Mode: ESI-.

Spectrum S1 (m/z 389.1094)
167.035 | 100 C8H7O4-
108.022 | 73 C6H4O2-•
152.012 | 52 C7H4O4-•
123.045 | 28 C7H7O2-
59.014 | 9 C2H3O2-
96.960 | 7
149.061 | 5 C9H9O2-
329.088 | 3
Result: Ion C16H21O11-, likely [M+CH3COO]- of C14H18O9; structure open. Collision energy 27.5.

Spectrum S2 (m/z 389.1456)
59.014 | 100 C2H3O2-
119.050 | 84 C8H7O-
149.061 | 44 C9H9O2-
117.019 | 31 C4H5O4-
167.071 | 31 C9H11O3-
73.030 | 21 C3H5O2-
134.037 | 9
106.042 | 5
99.009 | 4 C4H3O3-
Result: Ion formula C17H25O10-; adduct and structure open. Collision energy 27.5.

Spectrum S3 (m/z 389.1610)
149.024 | 100 C8H5O3-
327.124 | 56 C19H19O5- (C2H6O2 lost)
164.048 | 42 C9H8O3-•
146.038 | 35 C9H6O2-•
179.071 | 25 C10H11O3-
312.101 | 18 C18H16O5-•
121.030 | 14 C7H5O2-
59.014 | 11 C2H3O2-
161.061 | 8 C10H9O2-
165.056 | 7 C9H9O3-
147.045 | 5 C9H7O2-
283.098 | 4 C17H15O4-
Result: Ion C21H25O7-, likely [M-H]- of C21H26O7; structure open. Collision energy 27.5.
Possible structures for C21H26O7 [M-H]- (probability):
0.06 COCC=Cc1ccc(OC(CO)C(O)c2ccc(O)c(OC)c2)c(OC)c1
0.04 COc1cc(C(OC)C(CO)Oc2ccc(C=CCO)cc2OC)ccc1O (in silico)
0.90 none of these

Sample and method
Species named by the depositors: Cycas revoluta
Acquired on: Q Exactive
Study: Reference metabolome of Cycas revoluta, several tissues, redundant spectra removed
